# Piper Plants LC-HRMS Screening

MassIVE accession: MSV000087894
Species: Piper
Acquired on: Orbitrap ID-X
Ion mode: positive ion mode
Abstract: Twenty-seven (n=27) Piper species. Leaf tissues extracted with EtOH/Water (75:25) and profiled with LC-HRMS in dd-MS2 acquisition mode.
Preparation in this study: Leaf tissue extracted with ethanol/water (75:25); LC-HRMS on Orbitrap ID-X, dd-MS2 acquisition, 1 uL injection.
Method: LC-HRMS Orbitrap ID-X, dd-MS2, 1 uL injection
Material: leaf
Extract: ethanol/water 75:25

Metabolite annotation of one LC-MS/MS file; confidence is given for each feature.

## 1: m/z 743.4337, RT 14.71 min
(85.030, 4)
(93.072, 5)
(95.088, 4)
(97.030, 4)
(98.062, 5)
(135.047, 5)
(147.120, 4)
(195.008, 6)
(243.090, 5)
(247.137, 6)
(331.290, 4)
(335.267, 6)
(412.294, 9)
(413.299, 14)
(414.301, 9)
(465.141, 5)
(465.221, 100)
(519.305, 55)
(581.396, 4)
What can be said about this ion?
Unassigned.

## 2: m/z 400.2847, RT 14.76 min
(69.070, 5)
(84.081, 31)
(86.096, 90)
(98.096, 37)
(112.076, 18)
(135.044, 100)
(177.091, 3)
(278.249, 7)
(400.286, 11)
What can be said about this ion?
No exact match. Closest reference: piperettine, O=C(CCCCC=Cc1ccc2c(c1)OCO2)N1CCCCC1 ([M+H]+ 316.1907), shifted by +84.0939 (+C6H12). (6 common, 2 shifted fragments) So [M+H]+ of C25H37NO3. The formula is firmer than the structure.
Annotated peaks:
- 84.081 C5H10N+
- 86.096 C5H12N+
- 98.096 C6H12N+
- 112.076 C6H10NO+
- 135.044 C8H7O2+
- 278.249 C18H32NO+
- 400.286 C25H38NO3+ (precursor)

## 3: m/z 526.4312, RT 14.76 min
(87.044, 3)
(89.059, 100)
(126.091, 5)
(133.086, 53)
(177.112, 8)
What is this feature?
Ion C27H60NO8+, likely [M+NH4]+ of C27H56O8; structure open. Likely class: Organooxygen compounds. (p = 0.97).
Chance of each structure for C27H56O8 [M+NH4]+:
- CCCCCCCCCCCCCOCCOCCOCCOCCOCCOCCOCCO: 19%
- CCCCCCCCCCCC(C)OCCOCCOCCOCCOCCOCCOCCO (in silico): 10%
- none of these: 71%

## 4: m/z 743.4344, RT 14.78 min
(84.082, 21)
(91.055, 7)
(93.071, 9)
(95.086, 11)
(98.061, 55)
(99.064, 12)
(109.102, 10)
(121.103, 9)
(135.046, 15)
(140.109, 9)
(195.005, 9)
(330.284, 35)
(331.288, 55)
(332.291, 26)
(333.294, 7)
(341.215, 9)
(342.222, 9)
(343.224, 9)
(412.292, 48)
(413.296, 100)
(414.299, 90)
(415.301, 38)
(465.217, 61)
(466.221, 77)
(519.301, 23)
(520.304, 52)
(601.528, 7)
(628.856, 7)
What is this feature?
Unassigned.

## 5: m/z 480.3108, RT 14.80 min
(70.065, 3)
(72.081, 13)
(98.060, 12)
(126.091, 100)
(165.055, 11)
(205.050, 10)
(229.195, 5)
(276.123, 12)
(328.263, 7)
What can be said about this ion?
Tentative composition C30H42NO4+. (p = 0.83).
Annotated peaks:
- 72.081 C4H10N+
- 98.060 C5H8NO+
- 126.091 C7H12NO+
- 165.055 C9H9O3+
- 205.050 C11H9O4+
- 229.195 C17H25+
- 276.123 C15H18NO4+
- 328.263 C22H34NO+

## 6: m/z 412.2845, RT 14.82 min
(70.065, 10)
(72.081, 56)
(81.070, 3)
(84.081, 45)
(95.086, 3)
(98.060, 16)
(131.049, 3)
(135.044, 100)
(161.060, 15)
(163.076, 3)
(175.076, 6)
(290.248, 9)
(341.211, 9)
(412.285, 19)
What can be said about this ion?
The ion is C26H38NO3+. Likely class: Benzodioxoles. (p = 1.00).
Annotated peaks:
- 70.065 C4H8N+
- 72.081 C4H10N+
- 84.081 C5H10N+
- 98.060 C5H8NO+
- 135.044 C8H7O2+
- 161.060 C10H9O2+
- 175.076 C11H11O2+
- 290.248 C19H32NO+
- 341.211 C22H29O3+
- 412.285 C26H38NO3+ (precursor)

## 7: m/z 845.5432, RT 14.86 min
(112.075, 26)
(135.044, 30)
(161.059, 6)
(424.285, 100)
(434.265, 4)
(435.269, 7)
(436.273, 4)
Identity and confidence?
Ion C52H74N2NaO6+, likely [2M+Na]+ of C26H37NO3; structure open. Likely class: Benzodioxoles. Another ion of the same compound would help confirm this. (p = 0.90).
Annotated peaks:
- 112.075 C6H10NO+
- 135.044 C8H7O2+
- 161.059 C10H9O2+
- 424.285 C27H38NO3+
- 435.269 C32H35O+

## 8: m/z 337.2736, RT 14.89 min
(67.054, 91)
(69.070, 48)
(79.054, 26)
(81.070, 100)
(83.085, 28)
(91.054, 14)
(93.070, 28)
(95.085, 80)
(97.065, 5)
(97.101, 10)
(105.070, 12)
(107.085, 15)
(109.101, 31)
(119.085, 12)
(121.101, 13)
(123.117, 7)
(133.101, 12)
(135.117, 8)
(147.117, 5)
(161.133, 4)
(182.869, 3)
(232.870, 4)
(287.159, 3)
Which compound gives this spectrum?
The ion is C21H37O3+. (p = 1.00).
Annotated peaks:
- 67.054 C5H7+
- 69.070 C5H9+
- 79.054 C6H7+
- 81.070 C6H9+
- 83.085 C6H11+
- 91.054 C7H7+
- 93.070 C7H9+
- 95.085 C7H11+
- 97.065 C6H9O+
- 97.101 C7H13+
- 105.070 C8H9+
- 107.085 C8H11+
- 109.101 C8H13+
- 119.085 C9H11+
- 121.101 C9H13+
- 123.117 C9H15+
- 133.101 C10H13+
- 135.117 C10H15+
- 147.117 C11H15+
- 161.133 C12H17+

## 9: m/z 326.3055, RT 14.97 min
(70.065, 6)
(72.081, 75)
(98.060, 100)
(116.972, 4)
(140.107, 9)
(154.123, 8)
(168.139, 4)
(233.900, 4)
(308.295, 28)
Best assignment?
Ion C20H40NO2+, likely [M+H]+ of C20H39NO2; structure open. (p = 0.99).
Chance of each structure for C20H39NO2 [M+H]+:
- 16-hydroxy-1-pyrrolidin-1-ylhexadecan-1-one, O=C(CCCCCCCCCCCCCCCO)N1CCCC1: 48%
- none of these: 52%
Annotated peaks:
- 70.065 C4H8N+
- 72.081 C4H10N+
- 98.060 C5H8NO+
- 140.107 C8H14NO+
- 154.123 C9H16NO+
- 168.139 C10H18NO+
- 308.295 C20H38NO+

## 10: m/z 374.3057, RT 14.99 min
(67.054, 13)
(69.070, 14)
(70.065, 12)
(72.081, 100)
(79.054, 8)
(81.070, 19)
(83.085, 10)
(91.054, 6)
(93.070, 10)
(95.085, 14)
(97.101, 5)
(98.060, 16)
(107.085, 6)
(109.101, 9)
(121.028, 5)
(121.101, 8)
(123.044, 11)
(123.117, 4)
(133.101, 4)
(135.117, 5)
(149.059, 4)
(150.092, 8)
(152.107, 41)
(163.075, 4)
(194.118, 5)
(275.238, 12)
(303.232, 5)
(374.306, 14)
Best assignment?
The ion is C24H40NO2+. (p = 1.00).
Annotated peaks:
- 67.054 C5H7+
- 69.070 C5H9+
- 70.065 C4H8N+
- 72.081 C4H10N+
- 79.054 C6H7+
- 81.070 C6H9+
- 83.085 C6H11+
- 91.054 C7H7+
- 93.070 C7H9+
- 95.085 C7H11+
- 97.101 C7H13+
- 98.060 C5H8NO+
- 107.085 C8H11+
- 109.101 C8H13+
- 121.028 C7H5O2+
- 121.101 C9H13+
- 123.044 C7H7O2+
- 123.117 C9H15+
- 133.101 C10H13+
- 135.117 C10H15+
- 149.059 C9H9O2+
- 150.092 C9H12NO+
- 152.107 C9H14NO+
- 163.075 C10H11O2+
- 194.118 C11H16NO2+
- 275.238 C19H31O+
- 303.232 C20H31O2+
- 374.306 C24H40NO2+ (precursor)

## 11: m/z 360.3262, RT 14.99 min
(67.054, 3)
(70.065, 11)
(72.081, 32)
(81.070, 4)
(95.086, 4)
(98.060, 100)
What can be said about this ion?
The ion is C24H42NO+. Likely class: Pyrrolidines. (p = 0.95).
Annotated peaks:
- 70.065 C4H8N+
- 72.081 C4H10N+
- 95.086 C7H11+
- 98.060 C5H8NO+

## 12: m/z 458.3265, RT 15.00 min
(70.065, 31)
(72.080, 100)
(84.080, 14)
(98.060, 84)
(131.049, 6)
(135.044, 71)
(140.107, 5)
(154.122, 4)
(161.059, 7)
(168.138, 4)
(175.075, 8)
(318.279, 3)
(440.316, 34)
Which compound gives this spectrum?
The ion is C28H44NO4+. Likely class: Benzodioxoles. (p = 0.99).
Annotated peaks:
- 70.065 C4H8N+
- 72.080 C4H10N+
- 84.080 C5H10N+
- 98.060 C5H8NO+
- 131.049 C9H7O+
- 135.044 C8H7O2+
- 140.107 C8H14NO+
- 161.059 C10H9O2+
- 175.075 C11H11O2+
- 440.316 C28H42NO3+

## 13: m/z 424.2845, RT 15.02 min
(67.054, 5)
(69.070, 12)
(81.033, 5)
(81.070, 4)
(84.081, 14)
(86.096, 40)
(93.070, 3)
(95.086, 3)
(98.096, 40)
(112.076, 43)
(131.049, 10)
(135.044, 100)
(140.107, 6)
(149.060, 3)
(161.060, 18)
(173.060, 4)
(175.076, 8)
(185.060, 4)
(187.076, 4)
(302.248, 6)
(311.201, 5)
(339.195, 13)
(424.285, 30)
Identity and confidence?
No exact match. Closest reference: Piperchabamide c, O=C(C=CC=CCCCCCCC=Cc1ccc2c(c1)OCO2)N1CCCCC1 ([M+H]+ 396.2533), shifted by +28.0313 (+C2H4). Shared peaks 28, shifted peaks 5. So [M+H]+ of C27H37NO3. Probably C2H4 more (chain two carbons longer, or two methyls); the site is not known. Treat the relationship as a lead only.
Annotated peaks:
- 67.054 C5H7+
- 69.070 C5H9+
- 81.033 C5H5O+
- 81.070 C6H9+
- 84.081 C5H10N+
- 86.096 C5H12N+
- 93.070 C7H9+
- 95.086 C7H11+
- 98.096 C6H12N+
- 112.076 C6H10NO+
- 131.049 C9H7O+
- 135.044 C8H7O2+
- 140.107 C8H14NO+
- 161.060 C10H9O2+
- 173.060 C11H9O2+
- 175.076 C11H11O2+
- 185.060 C12H9O2+
- 187.076 C12H11O2+
- 311.201 C21H27O2+
- 339.195 C22H27O3+
- 424.285 C27H38NO3+ (precursor)

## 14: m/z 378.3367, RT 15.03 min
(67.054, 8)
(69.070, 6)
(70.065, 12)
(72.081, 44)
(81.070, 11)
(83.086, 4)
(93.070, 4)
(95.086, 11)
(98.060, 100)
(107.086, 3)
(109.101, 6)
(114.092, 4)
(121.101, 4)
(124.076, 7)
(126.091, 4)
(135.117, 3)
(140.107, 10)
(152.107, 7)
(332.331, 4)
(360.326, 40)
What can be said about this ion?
Ion C24H44NO2+, likely [M+H]+ of C24H43NO2; structure open. (p = 0.72).
Annotated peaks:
- 67.054 C5H7+
- 69.070 C5H9+
- 70.065 C4H8N+
- 72.081 C4H10N+
- 81.070 C6H9+
- 83.086 C6H11+
- 95.086 C7H11+
- 98.060 C5H8NO+
- 109.101 C8H13+
- 124.076 C7H10NO+
- 140.107 C8H14NO+
- 152.107 C9H14NO+
- 332.331 C23H42N+
- 360.326 C24H42NO+

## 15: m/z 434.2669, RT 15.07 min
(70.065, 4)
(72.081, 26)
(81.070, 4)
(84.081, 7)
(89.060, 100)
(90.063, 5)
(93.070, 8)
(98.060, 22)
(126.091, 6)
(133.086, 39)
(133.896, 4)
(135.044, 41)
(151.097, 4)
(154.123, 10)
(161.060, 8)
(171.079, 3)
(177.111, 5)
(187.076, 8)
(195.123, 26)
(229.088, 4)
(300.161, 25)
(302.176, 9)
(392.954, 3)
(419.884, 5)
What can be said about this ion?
Ion C26H37NNaO3+, likely [M+Na]+ of C26H37NO3; structure open. Likely class: Benzodioxoles. Another ion of the same compound would help confirm this. (p = 0.92).
Annotated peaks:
- 72.081 C4H10N+
- 81.070 C6H9+
- 84.081 C5H10N+
- 93.070 C7H9+
- 98.060 C5H8NO+
- 126.091 C7H12NO+
- 135.044 C8H7O2+
- 154.123 C9H16NO+
- 161.060 C10H9O2+
- 187.076 C12H11O2+

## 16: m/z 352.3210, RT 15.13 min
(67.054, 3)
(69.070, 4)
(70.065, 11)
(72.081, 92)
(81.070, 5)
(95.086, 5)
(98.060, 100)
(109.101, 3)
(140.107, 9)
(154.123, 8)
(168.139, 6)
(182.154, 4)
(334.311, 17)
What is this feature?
The ion is C22H42NO2+. (p = 1.00).
Annotated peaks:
- 69.070 C5H9+
- 70.065 C4H8N+
- 72.081 C4H10N+
- 81.070 C6H9+
- 95.086 C7H11+
- 98.060 C5H8NO+
- 140.107 C8H14NO+
- 154.123 C9H16NO+
- 168.139 C10H18NO+
- 182.154 C11H20NO+
- 334.311 C22H40NO+

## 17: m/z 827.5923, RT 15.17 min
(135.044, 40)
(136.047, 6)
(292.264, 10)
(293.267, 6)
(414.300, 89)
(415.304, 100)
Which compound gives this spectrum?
Unassigned.

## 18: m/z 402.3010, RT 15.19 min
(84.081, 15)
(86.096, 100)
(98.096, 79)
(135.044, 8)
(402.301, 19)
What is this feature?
Ion C25H40NO3+, likely [M+H]+ of C25H39NO3; structure open. Likely class: Benzodioxoles. (p = 0.87).
Chance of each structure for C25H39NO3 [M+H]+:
- O=C(CCCCCCCCCCCCc1ccc2c(c1)OCO2)N1CCCCC1 (in silico): 15%
- none of these: 85%
Annotated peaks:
- 84.081 C5H10N+
- 86.096 C5H12N+
- 98.096 C6H12N+
- 135.044 C8H7O2+
- 402.301 C25H40NO3+ (precursor)

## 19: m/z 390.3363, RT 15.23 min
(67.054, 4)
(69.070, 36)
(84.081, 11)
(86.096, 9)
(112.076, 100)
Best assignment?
Ion C25H44NO2+, likely [M+H]+ of C25H43NO2; structure open. (p = 0.94).
Chance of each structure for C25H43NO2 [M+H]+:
- CC(CCCC(C)(C)O)C1CCC2C(=CC(=O)N3CCCCC3)CCCC21C: 19%
- none of these: 81%
Annotated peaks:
- 67.054 C5H7+
- 69.070 C5H9+
- 84.081 C5H10N+
- 86.096 C5H12N+
- 112.076 C6H10NO+

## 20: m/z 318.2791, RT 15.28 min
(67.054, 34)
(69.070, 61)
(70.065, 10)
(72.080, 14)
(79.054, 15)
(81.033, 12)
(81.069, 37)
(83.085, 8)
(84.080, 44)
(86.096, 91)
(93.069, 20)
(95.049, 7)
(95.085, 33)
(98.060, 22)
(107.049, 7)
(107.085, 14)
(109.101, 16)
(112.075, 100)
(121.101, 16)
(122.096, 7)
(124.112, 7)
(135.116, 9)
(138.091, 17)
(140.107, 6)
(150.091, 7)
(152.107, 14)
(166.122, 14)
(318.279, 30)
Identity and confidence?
The ion is C21H36NO+. Likely class: Piperidines. (p = 1.00).
Annotated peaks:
- 67.054 C5H7+
- 69.070 C5H9+
- 70.065 C4H8N+
- 72.080 C4H10N+
- 79.054 C6H7+
- 81.033 C5H5O+
- 81.069 C6H9+
- 83.085 C6H11+
- 84.080 C5H10N+
- 86.096 C5H12N+
- 93.069 C7H9+
- 95.049 C6H7O+
- 95.085 C7H11+
- 98.060 C5H8NO+
- 107.049 C7H7O+
- 107.085 C8H11+
- 109.101 C8H13+
- 112.075 C6H10NO+
- 121.101 C9H13+
- 122.096 C8H12N+
- 124.112 C8H14N+
- 135.116 C10H15+
- 138.091 C8H12NO+
- 140.107 C8H14NO+
- 150.091 C9H12NO+
- 152.107 C9H14NO+
- 166.122 C10H16NO+
- 318.279 C21H36NO+ (precursor)

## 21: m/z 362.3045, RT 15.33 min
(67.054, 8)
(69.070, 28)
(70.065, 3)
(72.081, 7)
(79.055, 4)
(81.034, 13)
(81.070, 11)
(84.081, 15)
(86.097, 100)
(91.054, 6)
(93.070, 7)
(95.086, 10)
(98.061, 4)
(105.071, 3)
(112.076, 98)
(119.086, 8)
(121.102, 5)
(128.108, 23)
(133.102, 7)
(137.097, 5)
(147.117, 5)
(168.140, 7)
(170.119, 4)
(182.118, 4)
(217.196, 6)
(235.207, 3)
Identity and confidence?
The ion is C23H40NO2+. (p = 0.94).
Annotated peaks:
- 67.054 C5H7+
- 69.070 C5H9+
- 72.081 C4H10N+
- 79.055 C6H7+
- 81.034 C5H5O+
- 81.070 C6H9+
- 84.081 C5H10N+
- 86.097 C5H12N+
- 91.054 C7H7+
- 93.070 C7H9+
- 95.086 C7H11+
- 98.061 C5H8NO+
- 112.076 C6H10NO+
- 119.086 C9H11+
- 121.102 C9H13+
- 128.108 C7H14NO+
- 133.102 C10H13+
- 137.097 C9H13O+
- 147.117 C11H15+
- 217.196 C16H25+

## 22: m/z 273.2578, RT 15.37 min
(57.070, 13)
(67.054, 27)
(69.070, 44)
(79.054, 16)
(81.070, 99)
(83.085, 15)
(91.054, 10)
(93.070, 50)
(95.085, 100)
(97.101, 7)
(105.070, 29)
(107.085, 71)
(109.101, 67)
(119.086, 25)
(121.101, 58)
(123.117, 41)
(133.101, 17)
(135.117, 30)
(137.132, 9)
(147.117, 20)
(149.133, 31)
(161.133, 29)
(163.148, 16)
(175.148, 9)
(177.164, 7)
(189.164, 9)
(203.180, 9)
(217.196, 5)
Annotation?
The ion is C20H33+. (p = 1.00).
Annotated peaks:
- 57.070 C4H9+
- 67.054 C5H7+
- 69.070 C5H9+
- 79.054 C6H7+
- 81.070 C6H9+
- 83.085 C6H11+
- 91.054 C7H7+
- 93.070 C7H9+
- 95.085 C7H11+
- 97.101 C7H13+
- 105.070 C8H9+
- 107.085 C8H11+
- 109.101 C8H13+
- 119.086 C9H11+
- 121.101 C9H13+
- 123.117 C9H15+
- 133.101 C10H13+
- 135.117 C10H15+
- 137.132 C10H17+
- 147.117 C11H15+
- 149.133 C11H17+
- 161.133 C12H17+
- 163.148 C12H19+
- 175.148 C13H19+
- 177.164 C13H21+
- 189.164 C14H21+
- 203.180 C15H23+
- 217.196 C16H25+
